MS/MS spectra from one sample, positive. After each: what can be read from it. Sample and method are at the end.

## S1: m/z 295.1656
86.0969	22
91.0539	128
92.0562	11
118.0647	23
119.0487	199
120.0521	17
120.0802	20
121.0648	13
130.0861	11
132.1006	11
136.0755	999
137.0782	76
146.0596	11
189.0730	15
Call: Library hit: H-Tyr-Leu-OH; C15H22N2O4; [M+H]+; C(CC(C)C)(NC(=O)C(N)Cc1ccc(O)cc1)C(=O)O. Could also be H-Tyr-Ile-OH (CCC(C)C(NC(=O)C(N)Cc1ccc(O)cc1)C(=O)O). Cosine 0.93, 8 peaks. RT = 1.4 min.
Assigned peaks: 132.1006 C6H14NO2+ | 121.0648 C8H9O+ | 119.0487 C8H7O+ | 91.0539 C7H7+ | 86.0969 C5H12N+

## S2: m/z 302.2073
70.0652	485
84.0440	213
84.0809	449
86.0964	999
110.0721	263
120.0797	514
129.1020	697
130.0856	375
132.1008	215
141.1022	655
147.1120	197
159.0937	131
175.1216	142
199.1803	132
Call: Ion C14H28N3O4+, likely [M+H]+ of C14H27N3O4; structure open. RT = 1.5 min.
Assigned peaks: 199.1803 C11H23N2O+ | 141.1022 C7H13N2O+ | 132.1008 C6H14NO2+ | 110.0721 C5H8N3+ | 86.0964 C5H12N+ | 84.0809 C5H10N+ | 84.0440 C4H6NO+ | 70.0652 C4H8N+

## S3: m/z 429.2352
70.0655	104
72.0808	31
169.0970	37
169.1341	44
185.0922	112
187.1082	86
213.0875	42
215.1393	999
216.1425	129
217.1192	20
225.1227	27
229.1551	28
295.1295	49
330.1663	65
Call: Ion C19H33N4O7+, likely [M+H]+ of C19H32N4O7; structure open. Class: Polypeptides. RT = 1.6 min.
Candidates for C19H32N4O7 [M+H]+, with the chance of each: CC(C)C(N)C(=O)NC(CC(=O)O)C(=O)N1CCCC1C(=O)NC(C(=O)O)C(C)C (in silico), p=0.16 | something else, p=0.84
Assigned peaks: 330.1663 C14H24N3O6+ | 295.1295 C14H19N2O5+ | 215.1393 C10H19N2O3+ | 213.0875 C9H13N2O4+ | 187.1082 C8H15N2O3+ | 185.0922 C8H13N2O3+ | 169.1341 C9H17N2O+ | 70.0655 C4H8N+

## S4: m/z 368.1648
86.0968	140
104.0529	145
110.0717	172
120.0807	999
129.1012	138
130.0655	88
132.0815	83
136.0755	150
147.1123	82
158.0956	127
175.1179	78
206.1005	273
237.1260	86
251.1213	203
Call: Ion C17H26N3O4S+, likely [M+H]+ of C17H25N3O4S; structure open. RT = 2.6 min.
Candidates for C17H25N3O4S [M+H]+, with the chance of each: Met-Phe-Ala, CSCCC(N)C(=O)NC(Cc1ccccc1)C(=O)NC(C)C(=O)O, p=0.47 | something else, p=0.53
Assigned peaks: 251.1213 C13H19N2OS+ | 237.1260 C9H21N2O3S+ | 206.1005 C12H16NS+ | 158.0956 C11H12N+ | 132.0815 C9H10N+ | 130.0655 C9H8N+ | 110.0717 C5H8N3+ | 104.0529 C4H10NS+ | 86.0968 C5H12N+

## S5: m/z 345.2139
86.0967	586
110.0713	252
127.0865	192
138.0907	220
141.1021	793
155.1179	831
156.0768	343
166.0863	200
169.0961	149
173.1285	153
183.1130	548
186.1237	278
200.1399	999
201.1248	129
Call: Ion C15H29N4O5+, likely [M+H]+ of C15H28N4O5; structure open. RT = 2.3 min.
Candidates for C15H28N4O5 [M+H]+, with the chance of each: Asn-Val-Leu, CC(C)CC(NC(=O)C(NC(=O)C(N)CC(N)=O)C(C)C)C(=O)O, p=0.19 | Asn-Val-Ile, CCC(C)C(NC(=O)C(NC(=O)C(N)CC(N)=O)C(C)C)C(=O)O, p=0.05 | something else, p=0.76
Assigned peaks: 201.1248 C9H17N2O3+ | 200.1399 C9H18N3O2+ | 186.1237 C8H16N3O2+ | 183.1130 C9H15N2O2+ | 173.1285 C8H17N2O2+ | 169.0961 C8H13N2O2+ | 166.0863 C9H12NO2+ | 156.0768 C6H10N3O2+ | 155.1179 C8H15N2O+ | 141.1021 C7H13N2O+ | 138.0907 C8H12NO+ | 127.0865 C6H11N2O+ | 110.0713 C5H8N3+ | 86.0967 C5H12N+

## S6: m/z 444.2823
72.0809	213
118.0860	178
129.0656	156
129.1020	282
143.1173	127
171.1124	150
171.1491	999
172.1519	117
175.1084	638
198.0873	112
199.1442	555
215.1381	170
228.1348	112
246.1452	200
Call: Ion C20H38N5O6+, likely [M+H]+ of C20H37N5O6; structure open. Class: Polypeptides. RT = 2.5 min.
Candidates for C20H37N5O6 [M+H]+, with the chance of each: CC(NC(=O)C(NC(=O)C(N)C(C)C)C(C)C)C(=O)NCC(=O)NC(C(=O)O)C(C)C (in silico), p=0.21 | something else, p=0.79
Assigned peaks: 246.1452 C10H20N3O4+ | 228.1348 C10H18N3O3+ | 215.1381 C10H19N2O3+ | 199.1442 C10H19N2O2+ | 198.0873 C8H12N3O3+ | 171.1491 C9H19N2O+ | 171.1124 C8H15N2O2+ | 143.1173 C7H15N2O+ | 129.0656 C5H9N2O2+ | 118.0860 C5H12NO2+ | 72.0809 C4H10N+

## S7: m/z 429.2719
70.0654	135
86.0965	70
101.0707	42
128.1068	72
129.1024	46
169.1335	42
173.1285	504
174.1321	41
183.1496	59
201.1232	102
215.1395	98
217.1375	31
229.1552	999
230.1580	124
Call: Ion C20H37N4O6+, likely [M+H]+ of C20H36N4O6; structure open. RT = 2.9 min.
Candidates for C20H36N4O6 [M+H]+, with the chance of each: CCC(C)C(NC(=O)C1CCCN1C(=O)C(NC(=O)C(N)C(C)O)C(C)C)C(=O)O (in silico), p=0.07 | CC(C)CC(NC(=O)C1CCCN1C(=O)C(NC(=O)C(N)C(C)O)C(C)C)C(=O)O (in silico), p=0.06 | something else, p=0.87
Assigned peaks: 229.1552 C11H21N2O3+ | 215.1395 C10H19N2O3+ | 201.1232 C9H17N2O3+ | 183.1496 C10H19N2O+ | 173.1285 C8H17N2O2+ | 169.1335 C9H17N2O+ | 128.1068 C7H14NO+ | 101.0707 C4H9N2O+ | 86.0965 C5H12N+ | 70.0654 C4H8N+

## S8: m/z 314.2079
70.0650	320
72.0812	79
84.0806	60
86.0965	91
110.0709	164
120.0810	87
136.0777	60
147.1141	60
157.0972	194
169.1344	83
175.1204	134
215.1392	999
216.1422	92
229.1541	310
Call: Ion C15H28N3O4+, likely [M+H]+ of C15H27N3O4; structure open. RT = 1.3 min.
Candidates for C15H27N3O4 [M+H]+, with the chance of each: Val-Pro-Val, CC(C)C(N)C(=O)N1CCCC1C(=O)NC(C(=O)O)C(C)C, p=0.22 | Pro-Val-Val, CC(C)C(NC(=O)C(NC(=O)C1CCCN1)C(C)C)C(=O)O, p=0.06 | something else, p=0.72
Assigned peaks: 229.1541 C11H21N2O3+ | 215.1392 C10H19N2O3+ | 169.1344 C9H17N2O+ | 157.0972 C7H13N2O2+ | 110.0709 C5H8N3+ | 86.0965 C5H12N+ | 84.0806 C5H10N+ | 72.0812 C4H10N+ | 70.0650 C4H8N+

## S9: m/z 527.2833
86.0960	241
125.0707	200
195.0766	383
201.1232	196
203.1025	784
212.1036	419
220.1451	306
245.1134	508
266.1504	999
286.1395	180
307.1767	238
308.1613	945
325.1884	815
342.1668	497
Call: Ion C23H39N6O8+, likely [M+H]+ of C23H38N6O8; structure open. RT = 2.4 min.
Candidates for C23H38N6O8 [M+H]+, with the chance of each: CC(C)CC(NC(=O)C1CCCN1C(=O)C(N)CC(N)=O)C(=O)N1CCCC1C(=O)NC(CO)C(=O)O (in silico), p=0.07 | CCC(C)C(NC(=O)C1CCCN1C(=O)C(N)CC(N)=O)C(=O)N1CCCC1C(=O)NC(CO)C(=O)O (in silico), p=0.04 | something else, p=0.89
Assigned peaks: 286.1395 C12H20N3O5+ | 266.1504 C13H20N3O3+ | 220.1451 C12H18N3O+ | 212.1036 C9H14N3O3+ | 201.1232 C9H17N2O3+ | 195.0766 C9H11N2O3+ | 125.0707 C6H9N2O+ | 86.0960 C5H12N+

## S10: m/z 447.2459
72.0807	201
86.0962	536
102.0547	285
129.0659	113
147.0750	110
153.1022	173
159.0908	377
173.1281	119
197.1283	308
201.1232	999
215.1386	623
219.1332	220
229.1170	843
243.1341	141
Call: Ion C19H35N4O8+, likely [M+H]+ of C19H34N4O8; structure open. RT = 1.4 min.
Candidates for C19H34N4O8 [M+H]+, with the chance of each: CC(C)CC(NC(=O)C(CCC(=O)O)NC(=O)C(N)C(C)C)C(=O)NC(CO)C(=O)O (in silico), p=0.12 | CCC(C)C(NC(=O)C(CCC(=O)O)NC(=O)C(N)C(C)C)C(=O)NC(CO)C(=O)O (in silico), p=0.05 | something else, p=0.83
Assigned peaks: 243.1341 C11H19N2O4+ | 229.1170 C10H17N2O4+ | 219.1332 C9H19N2O4+ | 215.1386 C10H19N2O3+ | 201.1232 C9H17N2O3+ | 197.1283 C10H17N2O2+ | 173.1281 C8H17N2O2+ | 159.0908 C10H11N2+ | 153.1022 C8H13N2O+ | 147.0750 C5H11N2O3+ | 129.0659 C5H9N2O2+ | 102.0547 C4H8NO2+ | 86.0962 C5H12N+ | 72.0807 C4H10N+

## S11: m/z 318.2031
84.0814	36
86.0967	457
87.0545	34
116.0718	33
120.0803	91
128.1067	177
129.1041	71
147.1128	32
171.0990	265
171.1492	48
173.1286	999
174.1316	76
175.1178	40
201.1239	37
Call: Ion C14H28N3O5+, likely [M+H]+ of C14H27N3O5; structure open. RT = 2.0 min.
Candidates for C14H27N3O5 [M+H]+, with the chance of each: Ser-Leu-Val, CC(C)CC(NC(=O)C(N)CO)C(=O)NC(C(=O)O)C(C)C, p=0.19 | Ser-Ile-Val, CCC(C)C(NC(=O)C(N)CO)C(=O)NC(C(=O)O)C(C)C, p=0.11 | something else, p=0.70
Assigned peaks: 173.1286 C8H17N2O2+ | 171.1492 C9H19N2O+ | 128.1067 C7H14NO+ | 86.0967 C5H12N+

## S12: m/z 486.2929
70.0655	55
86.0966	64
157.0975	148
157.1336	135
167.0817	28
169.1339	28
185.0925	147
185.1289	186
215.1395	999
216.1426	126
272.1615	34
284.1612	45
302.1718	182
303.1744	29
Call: Ion C22H40N5O7+, likely [M+H]+ of C22H39N5O7; structure open. RT = 2.8 min.
Candidates for C22H39N5O7 [M+H]+, with the chance of each: CC(C)CC(N)C(=O)NC(C)C(=O)NC(CO)C(=O)N1CCCC1C(=O)NC(C(=O)O)C(C)C (in silico), p=0.09 | CC(C)CC(NC(=O)C(C)N)C(=O)NC(CO)C(=O)N1CCCC1C(=O)NC(C(=O)O)C(C)C (in silico), p=0.03 | something else, p=0.88
Assigned peaks: 302.1718 C13H24N3O5+ | 284.1612 C13H22N3O4+ | 215.1395 C10H19N2O3+ | 185.1289 C9H17N2O2+ | 185.0925 C8H13N2O3+ | 157.1336 C8H17N2O+ | 157.0975 C7H13N2O2+ | 86.0966 C5H12N+ | 70.0655 C4H8N+

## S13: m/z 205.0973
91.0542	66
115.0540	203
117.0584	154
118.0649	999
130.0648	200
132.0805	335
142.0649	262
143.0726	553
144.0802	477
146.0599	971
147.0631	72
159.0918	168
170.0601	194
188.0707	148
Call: [M+H]+ of Tryptophan (C11H12N2O2); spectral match. c12ccccc1c(CC(N)C(=O)O)c[nH]2. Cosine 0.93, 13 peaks. RT = 0.9 min.
Assigned peaks: 188.0707 C11H10NO2+ | 170.0601 C11H8NO+ | 159.0918 C10H11N2+ tryptophan immonium | 146.0599 C9H8NO+ | 144.0802 C10H10N+ | 142.0649 C10H8N+ | 132.0805 C9H10N+ (piece *Cc1c[nH]c2ccccc12) | 130.0648 C9H8N+ indolylmethyl (quinolinium) | 118.0649 C8H8N+ (piece *c1c[nH]c2ccccc12) | 115.0540 C9H7+ | 91.0542 C7H7+

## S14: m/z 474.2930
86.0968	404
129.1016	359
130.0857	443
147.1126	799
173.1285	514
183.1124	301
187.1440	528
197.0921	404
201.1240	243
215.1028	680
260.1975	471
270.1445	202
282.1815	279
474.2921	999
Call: Ion C21H40N5O7+, likely [M+H]+ of C21H39N5O7; structure open. RT = 1.4 min.
Candidates for C21H39N5O7 [M+H]+, with the chance of each: CC(=O)NC(C)C(=O)NC(C(=O)NC(CC(C)C)C(=O)NC(CCCCN)C(=O)O)C(C)O (in silico), p=0.13 | something else, p=0.87
Assigned peaks: 474.2921 C21H40N5O7+ (precursor) | 282.1815 C14H24N3O3+ | 270.1445 C12H20N3O4+ | 260.1975 C12H26N3O3+ | 215.1028 C9H15N2O4+ | 201.1240 C9H17N2O3+ | 197.0921 C9H13N2O3+ | 187.1440 C9H19N2O2+ | 183.1124 C9H15N2O2+ | 173.1285 C8H17N2O2+ | 86.0968 C5H12N+

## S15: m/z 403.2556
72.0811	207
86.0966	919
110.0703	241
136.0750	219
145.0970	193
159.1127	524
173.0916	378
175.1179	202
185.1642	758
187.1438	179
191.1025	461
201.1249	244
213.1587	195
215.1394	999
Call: Ion C18H35N4O6+, likely [M+H]+ of C18H34N4O6; structure open. RT = 1.4 min.
Assigned peaks: 215.1394 C10H19N2O3+ | 213.1587 C11H21N2O2+ | 191.1025 C7H15N2O4+ | 187.1438 C9H19N2O2+ | 185.1642 C10H21N2O+ | 173.0916 C7H13N2O3+ | 159.1127 C7H15N2O2+ | 145.0970 C6H13N2O2+ | 110.0703 C5H8N3+ | 86.0966 C5H12N+ | 72.0811 C4H10N+

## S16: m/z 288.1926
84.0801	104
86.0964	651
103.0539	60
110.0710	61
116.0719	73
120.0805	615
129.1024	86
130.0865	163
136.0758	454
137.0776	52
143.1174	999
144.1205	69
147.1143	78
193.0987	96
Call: Ion C13H26N3O4+, likely [M+H]+ of C13H25N3O4; structure open. RT = 2.0 min.
Candidates for C13H25N3O4 [M+H]+, with the chance of each: Gly-Ile-Val, CCC(C)C(NC(=O)CN)C(=O)NC(C(=O)O)C(C)C, p=0.08 | Gly-Leu-Val, CC(C)CC(NC(=O)CN)C(=O)NC(C(=O)O)C(C)C, p=0.05 | Leu-Gly-Val, CC(C)CC(N)C(=O)NCC(=O)NC(C(=O)O)C(C)C, p=0.04 | something else, p=0.83
Assigned peaks: 193.0987 C10H13N2O2+ | 143.1174 C7H15N2O+ | 116.0719 C5H10NO2+ | 110.0710 C5H8N3+ | 103.0539 C8H7+ | 86.0964 C5H12N+ | 84.0801 C5H10N+

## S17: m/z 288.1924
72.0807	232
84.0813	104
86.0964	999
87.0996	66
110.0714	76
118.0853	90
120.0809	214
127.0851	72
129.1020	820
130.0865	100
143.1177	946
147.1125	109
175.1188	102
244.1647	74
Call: Ion C13H26N3O4+, likely [M+H]+ of C13H25N3O4; structure open. RT = 2.4 min.
Candidates for C13H25N3O4 [M+H]+, with the chance of each: Gly-Ile-Val, CCC(C)C(NC(=O)CN)C(=O)NC(C(=O)O)C(C)C, p=0.08 | Gly-Leu-Val, CC(C)CC(NC(=O)CN)C(=O)NC(C(=O)O)C(C)C, p=0.05 | Leu-Gly-Val, CC(C)CC(N)C(=O)NCC(=O)NC(C(=O)O)C(C)C, p=0.04 | something else, p=0.83
Assigned peaks: 244.1647 C11H22N3O3+ | 143.1177 C7H15N2O+ | 127.0851 C6H11N2O+ | 118.0853 C5H12NO2+ | 110.0714 C5H8N3+ | 86.0964 C5H12N+ | 84.0813 C5H10N+ | 72.0807 C4H10N+

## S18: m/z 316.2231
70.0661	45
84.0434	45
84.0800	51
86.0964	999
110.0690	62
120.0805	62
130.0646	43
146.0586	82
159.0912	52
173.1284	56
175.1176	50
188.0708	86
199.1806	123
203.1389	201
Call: Ion C15H30N3O4+, likely [M+H]+ of C15H29N3O4; structure open. RT = 1.8 min.
Candidates for C15H29N3O4 [M+H]+, with the chance of each: Leu-Leu-Ala, CC(C)CC(N)C(=O)NC(CC(C)C)C(=O)NC(C)C(=O)O, p=0.06 | Leu-Ala-Leu, CC(C)CC(N)C(=O)NC(C)C(=O)NC(CC(C)C)C(=O)O, p=0.05 | Leu-Ile-Ala, CCC(C)C(NC(=O)C(N)CC(C)C)C(=O)NC(C)C(=O)O, p=0.04 | something else, p=0.85
Assigned peaks: 203.1389 C9H19N2O3+ | 199.1806 C11H23N2O+ | 173.1284 C8H17N2O2+ | 159.0912 C10H11N2+ | 146.0586 C9H8NO+ | 130.0646 C9H8N+ | 86.0964 C5H12N+ | 84.0800 C5H10N+ | 84.0434 C4H6NO+ | 70.0661 C4H8N+

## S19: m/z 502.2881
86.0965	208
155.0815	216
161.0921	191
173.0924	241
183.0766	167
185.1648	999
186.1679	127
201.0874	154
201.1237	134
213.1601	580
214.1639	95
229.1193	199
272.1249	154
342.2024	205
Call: Ion C22H40N5O8+, likely [M+H]+ of C22H39N5O8; structure open. RT = 1.7 min.
Assigned peaks: 229.1193 C10H17N2O4+ | 213.1601 C11H21N2O2+ | 201.1237 C9H17N2O3+ | 201.0874 C8H13N2O4+ | 185.1648 C10H21N2O+ | 183.0766 C8H11N2O3+ | 173.0924 C7H13N2O3+ | 161.0921 C6H13N2O3+ | 155.0815 C7H11N2O2+ | 86.0965 C5H12N+

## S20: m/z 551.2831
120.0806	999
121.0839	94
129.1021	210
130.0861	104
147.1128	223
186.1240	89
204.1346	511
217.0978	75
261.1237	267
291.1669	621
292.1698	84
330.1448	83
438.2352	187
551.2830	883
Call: Ion C25H39N6O8+, likely [M+H]+ of C25H38N6O8; structure open. Class: Polypeptides. RT = 1.9 min.
Candidates for C25H38N6O8 [M+H]+, with the chance of each: CC(=O)NC(C)C(=O)NC(Cc1ccccc1)C(=O)NC(CO)C(=O)NCC(=O)NC(CCCCN)C(=O)O (in silico), p=0.23 | something else, p=0.77
Assigned peaks: 551.2830 C25H39N6O8+ (precursor) | 438.2352 C20H32N5O6+ | 261.1237 C14H17N2O3+ | 217.0978 C12H13N2O2+ | 204.1346 C8H18N3O3+ | 186.1240 C8H16N3O2+

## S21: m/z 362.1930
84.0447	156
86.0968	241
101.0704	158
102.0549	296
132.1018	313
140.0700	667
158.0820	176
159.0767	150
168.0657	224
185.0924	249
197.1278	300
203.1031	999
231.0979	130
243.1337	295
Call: Ion C15H28N3O7+, likely [M+H]+ of C15H27N3O7; structure open. RT = 1.2 min.
Candidates for C15H27N3O7 [M+H]+, with the chance of each: Thr-Glu-Leu, CC(C)CC(NC(=O)C(CCC(=O)O)NC(=O)C(N)C(C)O)C(=O)O, p=0.16 | Thr-Glu-Ile, CCC(C)C(NC(=O)C(CCC(=O)O)NC(=O)C(N)C(C)O)C(=O)O, p=0.14 | something else, p=0.70
Assigned peaks: 243.1337 C11H19N2O4+ | 231.0979 C9H15N2O5+ | 203.1031 C8H15N2O4+ | 197.1278 C10H17N2O2+ | 185.0924 C8H13N2O3+ | 168.0657 C8H10NO3+ | 159.0767 C6H11N2O3+ | 158.0820 C7H12NO3+ | 140.0700 C7H10NO2+ | 132.1018 C6H14NO2+ | 102.0549 C4H8NO2+ | 101.0704 C4H9N2O+ | 86.0968 C5H12N+ | 84.0447 C4H6NO+

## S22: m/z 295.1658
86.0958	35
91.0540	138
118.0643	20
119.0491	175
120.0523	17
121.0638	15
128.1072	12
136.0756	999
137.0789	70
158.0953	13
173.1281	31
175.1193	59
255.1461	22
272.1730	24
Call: C15H22N2O4, seen as [M+H]+. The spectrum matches H-Tyr-Leu-OH, CC(C)CC(NC(=O)C(N)Cc1ccc(O)cc1)C(=O)O (MSI level 2). The isomer H-Tyr-Ile-OH (CCC(C)C(NC(=O)C(N)Cc1ccc(O)cc1)C(=O)O) fits about as well. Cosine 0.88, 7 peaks. RT = 2.0 min.
Assigned peaks: 121.0638 C8H9O+ | 119.0491 C8H7O+ | 91.0540 C7H7+ | 86.0958 C5H12N+

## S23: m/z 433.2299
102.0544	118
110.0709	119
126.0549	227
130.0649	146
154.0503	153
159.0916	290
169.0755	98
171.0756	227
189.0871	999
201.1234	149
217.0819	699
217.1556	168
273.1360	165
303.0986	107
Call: Ion C18H33N4O8+, likely [M+H]+ of C18H32N4O8; structure open. RT = 1.2 min.
Candidates for C18H32N4O8 [M+H]+, with the chance of each: CC(C)C(NC(=O)C(NC(=O)C(CCC(=O)O)NC(=O)C(N)CO)C(C)C)C(=O)O (in silico), p=0.18 | something else, p=0.82
Assigned peaks: 217.1556 C10H21N2O3+ | 217.0819 C8H13N2O5+ | 201.1234 C9H17N2O3+ | 189.0871 C7H13N2O4+ | 171.0756 C7H11N2O3+ | 169.0755 C11H9N2+ | 159.0916 C10H11N2+ | 154.0503 C7H8NO3+ | 130.0649 C9H8N+ | 126.0549 C6H8NO2+ | 110.0709 C5H8N3+ | 102.0544 C4H8NO2+

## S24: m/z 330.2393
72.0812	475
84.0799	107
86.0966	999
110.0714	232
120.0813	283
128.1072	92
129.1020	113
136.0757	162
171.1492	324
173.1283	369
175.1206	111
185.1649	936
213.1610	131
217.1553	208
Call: Ion C16H32N3O4+, likely [M+H]+ of C16H31N3O4; structure open. RT = 2.9 min.
Candidates for C16H31N3O4 [M+H]+, with the chance of each: Val-Val-Ile, CCC(C)C(NC(=O)C(NC(=O)C(N)C(C)C)C(C)C)C(=O)O, p=0.30 | Val-Val-Leu, CC(C)CC(NC(=O)C(NC(=O)C(N)C(C)C)C(C)C)C(=O)O, p=0.09 | something else, p=0.61
Assigned peaks: 217.1553 C10H21N2O3+ | 213.1610 C11H21N2O2+ | 185.1649 C10H21N2O+ | 173.1283 C8H17N2O2+ | 171.1492 C9H19N2O+ | 128.1072 C7H14NO+ | 110.0714 C5H8N3+ | 86.0966 C5H12N+ | 84.0799 C5H10N+ | 72.0812 C4H10N+

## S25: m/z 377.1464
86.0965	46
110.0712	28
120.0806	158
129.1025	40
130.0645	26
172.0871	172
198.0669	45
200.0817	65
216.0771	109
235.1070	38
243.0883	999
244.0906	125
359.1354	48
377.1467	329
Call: Best structure, with high confidence: Riboflavin, Cc1cc2nc3c(=O)[nH]c(=O)nc-3n(CC(O)C(O)C(O)CO)c2cc1C (C17H20N4O6, [M+H]+). RT = 2.8 min.
Candidates for C17H20N4O6 [M+H]+, with the chance of each: Riboflavin, Cc1cc2nc3c(=O)[nH]c(=O)nc-3n(CC(O)C(O)C(O)CO)c2cc1C, p=0.92 | something else, p=0.08
Assigned peaks: 377.1467 C17H21N4O6+ (precursor) | 359.1354 C17H19N4O5+ | 216.0771 C11H10N3O2+ | 200.0817 C11H10N3O+ | 198.0669 C11H8N3O+ | 172.0871 C10H10N3+ | 86.0965 C5H12N+

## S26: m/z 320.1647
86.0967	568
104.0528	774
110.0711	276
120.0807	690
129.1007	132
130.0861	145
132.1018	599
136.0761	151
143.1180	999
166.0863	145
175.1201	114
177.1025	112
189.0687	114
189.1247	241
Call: Ion C13H26N3O4S+, likely [M+H]+ of C13H25N3O4S; structure open. RT = 2.7 min.
Assigned peaks: 189.1247 C8H17N2O3+ | 189.0687 C7H13N2O2S+ | 177.1025 C10H13N2O+ | 166.0863 C9H12NO2+ | 143.1180 C7H15N2O+ | 132.1018 C6H14NO2+ | 110.0711 C5H8N3+ | 104.0528 C4H10NS+ | 86.0967 C5H12N+

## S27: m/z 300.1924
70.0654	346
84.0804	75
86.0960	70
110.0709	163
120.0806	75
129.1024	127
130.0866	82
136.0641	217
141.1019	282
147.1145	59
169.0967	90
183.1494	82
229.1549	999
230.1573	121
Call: Ion C14H26N3O4+, likely [M+H]+ of C14H25N3O4; structure open. RT = 1.1 min.
Candidates for C14H25N3O4 [M+H]+, with the chance of each: Ala-Pro-Ile, CCC(C)C(NC(=O)C1CCCN1C(=O)C(C)N)C(=O)O, p=0.48 | Ala-Pro-Leu, CC(C)CC(NC(=O)C1CCCN1C(=O)C(C)N)C(=O)O, p=0.12 | something else, p=0.40
Assigned peaks: 229.1549 C11H21N2O3+ | 183.1494 C10H19N2O+ | 169.0967 C8H13N2O2+ | 141.1019 C7H13N2O+ | 110.0709 C5H8N3+ | 86.0960 C5H12N+ | 84.0804 C5H10N+ | 70.0654 C4H8N+

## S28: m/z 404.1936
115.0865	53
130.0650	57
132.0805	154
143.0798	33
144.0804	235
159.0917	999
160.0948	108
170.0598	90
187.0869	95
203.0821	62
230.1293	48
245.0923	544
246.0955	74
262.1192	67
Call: Ion C19H26N5O5+, likely [M+H]+ of C19H25N5O5; structure open. Class: Polypeptides. RT = 2.1 min.
Candidates for C19H25N5O5 [M+H]+, with the chance of each: CC(N)C(=O)NC(C)C(=O)NC(Cc1c[nH]c2ccccc12)C(=O)NCC(=O)O (in silico), p=0.22 | something else, p=0.78
Assigned peaks: 262.1192 C13H16N3O3+ | 245.0923 C13H13N2O3+ | 230.1293 C13H16N3O+ | 203.0821 C11H11N2O2+ | 187.0869 C11H11N2O+ | 170.0598 C11H8NO+ | 159.0917 C10H11N2+ | 144.0804 C10H10N+ | 132.0805 C9H10N+ | 130.0650 C9H8N+ | 115.0865 C5H11N2O+

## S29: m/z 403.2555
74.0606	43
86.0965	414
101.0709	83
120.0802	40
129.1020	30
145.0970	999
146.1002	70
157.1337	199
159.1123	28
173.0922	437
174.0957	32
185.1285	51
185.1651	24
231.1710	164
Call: Ion C18H35N4O6+, likely [M+H]+ of C18H34N4O6; structure open. RT = 2.6 min.
Assigned peaks: 231.1710 C11H23N2O3+ | 185.1285 C9H17N2O2+ | 173.0922 C7H13N2O3+ | 157.1337 C8H17N2O+ | 145.0970 C6H13N2O2+ | 101.0709 C4H9N2O+ | 86.0965 C5H12N+ | 74.0606 C3H8NO+

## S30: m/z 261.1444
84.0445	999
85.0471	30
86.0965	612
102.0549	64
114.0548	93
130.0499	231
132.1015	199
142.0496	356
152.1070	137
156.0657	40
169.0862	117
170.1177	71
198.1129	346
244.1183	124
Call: [M+H]+ of C11H20N2O5: gamma-Glutamylleucine, CC(C)CC(NC(=O)CCC(N)C(=O)O)C(=O)O, or an isomer much like it. Class: Carboxylic acids and derivatives. RT = 1.1 min.
Candidates for C11H20N2O5 [M+H]+, with the chance of each: gamma-Glutamylleucine, CC(C)CC(NC(=O)CCC(N)C(=O)O)C(=O)O, p=0.48 | gamma-Glu-Ile, CCC(C)C(NC(=O)CCC(N)C(=O)O)C(=O)O, p=0.05 | CC(C)CC(NC(CCC(N)=O)C(=O)O)C(=O)O, p=0.04 | Glu-Leu, CC(C)CC(NC(=O)C(N)CCC(=O)O)C(=O)O, p=0.03 | something else, p=0.40
Assigned peaks: 244.1183 C11H18NO5+ | 198.1129 C10H16NO3+ | 170.1177 C9H16NO2+ | 169.0862 C9H13O3+ | 152.1070 C9H14NO+ | 142.0496 C6H8NO3+ | 132.1015 C6H14NO2+ | 130.0499 C5H8NO3+ | 114.0548 C5H8NO2+ | 102.0549 C4H8NO2+ | 86.0965 C5H12N+ | 84.0445 C4H6NO+

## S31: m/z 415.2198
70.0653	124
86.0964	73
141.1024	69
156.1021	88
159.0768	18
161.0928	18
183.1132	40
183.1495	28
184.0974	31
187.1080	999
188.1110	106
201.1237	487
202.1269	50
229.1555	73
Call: Ion C18H31N4O7+, likely [M+H]+ of C18H30N4O7; structure open. RT = 1.8 min.
Candidates for C18H30N4O7 [M+H]+, with the chance of each: CCC(C)C(NC(=O)C(N)CC(=O)O)C(=O)N1CCCC1C(=O)NC(C)C(=O)O (in silico), p=0.08 | CC(C)CC(NC(=O)C(N)CC(=O)O)C(=O)N1CCCC1C(=O)NC(C)C(=O)O (in silico), p=0.04 | something else, p=0.88
Assigned peaks: 229.1555 C11H21N2O3+ | 201.1237 C9H17N2O3+ | 187.1080 C8H15N2O3+ | 183.1132 C9H15N2O2+ | 156.1021 C8H14NO2+ | 141.1024 C7H13N2O+ | 86.0964 C5H12N+ | 70.0653 C4H8N+

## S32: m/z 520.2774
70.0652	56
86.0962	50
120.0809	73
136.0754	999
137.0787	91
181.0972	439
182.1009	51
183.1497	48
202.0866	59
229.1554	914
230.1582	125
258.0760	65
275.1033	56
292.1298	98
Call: Ion C25H38N5O7+, likely [M+H]+ of C25H37N5O7; structure open. RT = 2.8 min.
Candidates for C25H37N5O7 [M+H]+, with the chance of each: CCC(C)C(NC(=O)C1CCCN1C(=O)C(CCC(N)=O)NC(=O)C(N)Cc1ccc(O)cc1)C(=O)O (in silico), p=0.07 | CC(C)CC(NC(=O)C1CCCN1C(=O)C(CCC(N)=O)NC(=O)C(N)Cc1ccc(O)cc1)C(=O)O (in silico), p=0.06 | CC(C)CC(NC(=O)C(CCC(N)=O)NC(=O)C(N)Cc1ccc(O)cc1)C(=O)N1CCCC1C(=O)O, p=0.04 | something else, p=0.83
Assigned peaks: 292.1298 C14H18N3O4+ | 229.1554 C11H21N2O3+ | 202.0866 C12H12NO2+ | 183.1497 C10H19N2O+ | 181.0972 C9H13N2O2+ | 86.0962 C5H12N+ | 70.0652 C4H8N+

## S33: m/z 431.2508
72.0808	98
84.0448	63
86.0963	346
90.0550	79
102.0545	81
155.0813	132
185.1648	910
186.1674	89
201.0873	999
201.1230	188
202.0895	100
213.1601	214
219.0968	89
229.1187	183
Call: Ion C19H35N4O7+, likely [M+H]+ of C19H34N4O7; structure open. RT = 1.5 min.
Candidates for C19H34N4O7 [M+H]+, with the chance of each: CC(C)CC(N)C(=O)NC(C(=O)NC(CCC(=O)O)C(=O)NC(C)C(=O)O)C(C)C (in silico), p=0.11 | CCC(C)C(N)C(=O)NC(C(=O)NC(CCC(=O)O)C(=O)NC(C)C(=O)O)C(C)C (in silico), p=0.06 | something else, p=0.83
Assigned peaks: 229.1187 C10H17N2O4+ | 219.0968 C8H15N2O5+ | 213.1601 C11H21N2O2+ | 201.1230 C9H17N2O3+ | 201.0873 C8H13N2O4+ | 185.1648 C10H21N2O+ | 155.0813 C7H11N2O2+ | 102.0545 C4H8NO2+ | 90.0550 C3H8NO2+ | 86.0963 C5H12N+ | 84.0448 C4H6NO+ | 72.0808 C4H10N+

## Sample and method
Organism: Mus musculus
Mass spectrometer: impact
Method: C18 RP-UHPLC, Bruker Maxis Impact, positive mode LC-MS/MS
Keywords: GNPS, Metabolomics, mus musculus
Repository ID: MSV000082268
